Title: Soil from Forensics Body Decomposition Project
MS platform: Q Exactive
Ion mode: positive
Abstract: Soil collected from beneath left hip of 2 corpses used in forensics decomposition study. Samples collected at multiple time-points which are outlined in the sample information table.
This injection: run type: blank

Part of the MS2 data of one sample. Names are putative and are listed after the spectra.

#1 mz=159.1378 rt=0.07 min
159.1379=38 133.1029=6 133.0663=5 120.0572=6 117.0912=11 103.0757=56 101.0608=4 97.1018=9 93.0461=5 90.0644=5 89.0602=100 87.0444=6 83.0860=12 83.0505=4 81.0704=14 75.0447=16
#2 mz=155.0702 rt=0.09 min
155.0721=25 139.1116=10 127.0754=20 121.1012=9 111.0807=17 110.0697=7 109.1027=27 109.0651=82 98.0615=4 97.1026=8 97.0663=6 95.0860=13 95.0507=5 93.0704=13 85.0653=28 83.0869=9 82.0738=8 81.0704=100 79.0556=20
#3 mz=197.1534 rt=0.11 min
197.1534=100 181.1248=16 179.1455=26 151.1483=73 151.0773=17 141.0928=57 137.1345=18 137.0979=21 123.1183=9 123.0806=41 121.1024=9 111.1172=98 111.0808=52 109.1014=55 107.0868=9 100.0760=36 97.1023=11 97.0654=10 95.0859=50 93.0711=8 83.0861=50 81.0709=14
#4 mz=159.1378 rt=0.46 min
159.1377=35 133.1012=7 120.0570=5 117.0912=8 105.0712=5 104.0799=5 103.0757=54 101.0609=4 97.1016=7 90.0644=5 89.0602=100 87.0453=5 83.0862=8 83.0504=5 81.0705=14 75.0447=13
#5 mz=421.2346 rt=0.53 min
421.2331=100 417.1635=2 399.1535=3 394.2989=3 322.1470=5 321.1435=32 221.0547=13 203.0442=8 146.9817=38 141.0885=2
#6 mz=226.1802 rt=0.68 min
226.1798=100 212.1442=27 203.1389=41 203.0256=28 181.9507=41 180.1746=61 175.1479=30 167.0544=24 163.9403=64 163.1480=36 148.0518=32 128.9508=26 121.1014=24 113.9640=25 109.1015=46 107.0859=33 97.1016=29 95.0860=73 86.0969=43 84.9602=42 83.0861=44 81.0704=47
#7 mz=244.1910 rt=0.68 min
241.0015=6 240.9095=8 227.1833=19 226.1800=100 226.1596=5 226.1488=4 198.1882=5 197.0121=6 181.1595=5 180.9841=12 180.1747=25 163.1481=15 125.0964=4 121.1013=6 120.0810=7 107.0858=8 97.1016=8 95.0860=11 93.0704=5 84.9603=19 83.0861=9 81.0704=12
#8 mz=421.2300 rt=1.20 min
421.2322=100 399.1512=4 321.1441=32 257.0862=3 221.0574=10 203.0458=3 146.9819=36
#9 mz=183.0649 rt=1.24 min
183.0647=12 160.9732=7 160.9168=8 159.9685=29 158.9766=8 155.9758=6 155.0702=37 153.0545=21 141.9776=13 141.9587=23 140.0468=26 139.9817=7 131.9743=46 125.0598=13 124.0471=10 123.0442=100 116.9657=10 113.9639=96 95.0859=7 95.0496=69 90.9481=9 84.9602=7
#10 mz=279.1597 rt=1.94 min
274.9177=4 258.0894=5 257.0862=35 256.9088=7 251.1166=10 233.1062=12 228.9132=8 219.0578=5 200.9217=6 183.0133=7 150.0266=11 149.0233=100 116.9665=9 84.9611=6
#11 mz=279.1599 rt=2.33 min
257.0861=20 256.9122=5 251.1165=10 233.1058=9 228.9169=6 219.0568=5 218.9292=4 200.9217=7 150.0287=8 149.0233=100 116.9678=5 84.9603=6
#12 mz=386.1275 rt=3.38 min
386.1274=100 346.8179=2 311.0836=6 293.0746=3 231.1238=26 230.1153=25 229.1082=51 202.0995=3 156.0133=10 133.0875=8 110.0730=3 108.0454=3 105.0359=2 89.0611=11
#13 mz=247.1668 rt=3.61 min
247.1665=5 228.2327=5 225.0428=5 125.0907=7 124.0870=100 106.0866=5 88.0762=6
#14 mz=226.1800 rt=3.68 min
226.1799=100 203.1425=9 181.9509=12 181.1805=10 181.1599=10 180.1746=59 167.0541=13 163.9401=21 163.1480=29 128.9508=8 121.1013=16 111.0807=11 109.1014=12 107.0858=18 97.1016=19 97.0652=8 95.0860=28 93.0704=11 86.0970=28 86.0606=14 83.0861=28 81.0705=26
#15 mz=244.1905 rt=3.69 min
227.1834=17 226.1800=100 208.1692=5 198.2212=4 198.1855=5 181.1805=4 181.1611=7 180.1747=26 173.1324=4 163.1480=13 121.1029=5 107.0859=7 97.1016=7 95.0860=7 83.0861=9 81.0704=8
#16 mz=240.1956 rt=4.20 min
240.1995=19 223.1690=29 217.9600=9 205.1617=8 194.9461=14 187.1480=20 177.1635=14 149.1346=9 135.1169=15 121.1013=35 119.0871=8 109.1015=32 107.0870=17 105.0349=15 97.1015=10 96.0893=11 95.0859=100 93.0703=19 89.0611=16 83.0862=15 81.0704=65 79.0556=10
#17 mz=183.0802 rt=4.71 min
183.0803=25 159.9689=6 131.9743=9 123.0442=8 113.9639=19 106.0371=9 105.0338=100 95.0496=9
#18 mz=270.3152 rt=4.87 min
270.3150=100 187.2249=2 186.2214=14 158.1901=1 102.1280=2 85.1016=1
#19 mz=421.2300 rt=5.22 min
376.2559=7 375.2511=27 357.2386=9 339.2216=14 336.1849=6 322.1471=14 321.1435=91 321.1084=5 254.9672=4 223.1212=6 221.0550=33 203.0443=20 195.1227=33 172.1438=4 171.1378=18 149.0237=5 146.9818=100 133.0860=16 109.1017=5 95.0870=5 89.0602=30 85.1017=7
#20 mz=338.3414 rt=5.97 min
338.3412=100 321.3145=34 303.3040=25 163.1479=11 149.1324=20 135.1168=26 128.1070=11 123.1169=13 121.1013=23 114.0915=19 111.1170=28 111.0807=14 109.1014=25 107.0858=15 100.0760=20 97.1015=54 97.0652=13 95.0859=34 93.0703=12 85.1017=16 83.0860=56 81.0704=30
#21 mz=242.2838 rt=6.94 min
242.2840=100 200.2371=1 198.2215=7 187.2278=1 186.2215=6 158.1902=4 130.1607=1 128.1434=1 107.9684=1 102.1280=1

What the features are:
1 (159.1378): Fragments: 117.0912 C6H13O2+, 103.0757 C5H11O2+, 97.1018 C7H13+, 83.0860 C6H11+, 81.0704 C6H9+, 75.0447 C3H7O2+. Ion C9H19O2+, likely [M+H]+ of C9H18O2; structure open. (p = 0.95).
Possible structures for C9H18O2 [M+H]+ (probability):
7-methyloctanoic acid, CC(C)CCCCCC(=O)O 9%
Perlargonic acid, CCCCCCCCC(=O)O 6%
4-Methyl-octanoic Acid, CCCCC(C)CCC(=O)O 5%
2-methyloctanoic acid, CCCCCCC(C)C(=O)O 4%
6-methyloctanoic acid, CCC(C)CCCCC(=O)O 4%
none of these 72%
2 (155.0702): The ion is C8H11O3+.
3 (197.1534): Fragment formulas: 151.1483 C11H19+, 111.1172 C8H15+. The ion is C12H21O2+. (p = 0.99)
4 (159.1378): Ion C9H19O2+, likely [M+H]+ of C9H18O2; structure open. Class: Fatty Acyls.
Possible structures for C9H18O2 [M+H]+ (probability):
Perlargonic acid, CCCCCCCCC(=O)O 30%
7-methyloctanoic acid, CC(C)CCCCCC(=O)O 10%
4-Methyl-octanoic Acid, CCCCC(C)CCC(=O)O 5%
6-methyloctanoic acid, CCC(C)CCCCC(=O)O 5%
none of these 50%
5 (421.2346): Ion C18H39NaO7P+, likely [M+Na]+ of C18H39O7P; structure open. (p = 0.99)
6 (226.1802): The ion is C13H24NO2+.
7 (244.1910): C13H25NO3, [M+H]+: N-Undecanoylglycine or an isomer (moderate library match). CCCCCCCCCCC(=O)NCC(=O)O Chain, branch and double-bond positions are not determined. Class: Carboxylic acids and derivatives.
8 (421.2300): Ion C18H39NaO7P+, likely [M+Na]+ of C18H39O7P; structure open. (p = 1.00)
9 (183.0649): Ion C9H11O4+, likely [M+H]+ of C9H10O4; structure open. (p = 0.94).
Possible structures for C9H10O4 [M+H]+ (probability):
Syringaldehyde, COc1cc(C=O)cc(OC)c1O 38%
none of these 62%
10 (279.1597): Ion C16H23O4+, likely [M+H]+ of C16H22O4; structure open. Class: Benzene and substituted derivatives.
Possible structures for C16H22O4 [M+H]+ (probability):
Dibutyl phthalate, CCCCOC(=O)c1ccccc1C(=O)OCCCC 30%
Diisobutyl phthalate, CC(C)COC(=O)c1ccccc1C(=O)OCC(C)C 6%
di-sec-butyl phthalate, CCC(C)OC(=O)c1ccccc1C(=O)OC(C)CC 6%
Di-tert-butyl phthalate, CC(C)(C)OC(=O)c1ccccc1C(=O)OC(C)(C)C 4%
MEHP, CCCCC(CC)COC(=O)c1ccccc1C(=O)O 4%
none of these 50%
11 (279.1599): Ion C16H23O4+, likely [M+H]+ of C16H22O4; structure open. Class: Benzene and substituted derivatives.
Possible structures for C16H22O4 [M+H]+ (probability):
Dibutyl phthalate, CCCCOC(=O)c1ccccc1C(=O)OCCCC 30%
Diisobutyl phthalate, CC(C)COC(=O)c1ccccc1C(=O)OCC(C)C 6%
di-sec-butyl phthalate, CCC(C)OC(=O)c1ccccc1C(=O)OC(C)CC 6%
Di-tert-butyl phthalate, CC(C)(C)OC(=O)c1ccccc1C(=O)OC(C)(C)C 4%
MEHP, CCCCC(CC)COC(=O)c1ccccc1C(=O)O 4%
none of these 50%
12 (386.1275): Fragments: 293.0746 C17H13N2OS+, 231.1238 C12H15N4O+, 229.1082 C12H13N4O+, 108.0454 C6H6NO+. Ion C18H20N5O3S+, likely [M+H]+ of C18H19N5O3S; structure open. Class: Benzene and substituted derivatives. (p = 0.97).
Possible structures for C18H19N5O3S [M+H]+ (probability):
Nc1ccc(S(=O)(=O)Nc2nc3ccccc3nc2N2CCOCC2)cc1 11%
none of these 89%
13 (247.1668): The ion is C12H19N6+.
14 (226.1800): Main product ions: 180.1746 C12H22N+, 163.1480 C12H19+, 83.0861 C6H11+. The ion is C13H24NO2+. (p = 1.00)
15 (244.1905): Ion C13H26NO3+, likely [M+H]+ of C13H25NO3; structure open. Class: Fatty Acyls.
Possible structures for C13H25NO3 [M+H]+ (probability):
13-amino-13-oxotridecanoic acid, NC(=O)CCCCCCCCCCCC(=O)O (in silico) 21%
none of these 79%
16 (240.1956): Peaks explained: 95.0859 C7H11+, 81.0704 C6H9+. The ion is C14H26NO2+. (p = 0.99)
17 (183.0802): Best structure, with high confidence: Benzophenone, O=C(c1ccccc1)c1ccccc1 (C13H10O, [M+H]+). Class: Benzene and substituted derivatives.
Possible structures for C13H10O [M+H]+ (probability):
Benzophenone, O=C(c1ccccc1)c1ccccc1 95%
none of these 5%
18 (270.3152): The ion is C18H40N+. Class: Organonitrogen compounds.
19 (421.2300): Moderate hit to Tri(butoxyethyl)phosphate, CCCCOCCOP(=O)(OCCOCCCC)OCCOCCCC; C18H39O7P as [M+Na]+. The formula is firmer than the structure.
20 (338.3414): Fragments: 321.3145 C22H41O+, 111.1170 C8H15+, 97.1015 C7H13+, 95.0859 C7H11+, 83.0860 C6H11+, 81.0704 C6H9+. The ion is C22H44NO+. Class: Fatty Acyls. (p = 1.00)
21 (242.2838): The ion is C16H36N+.
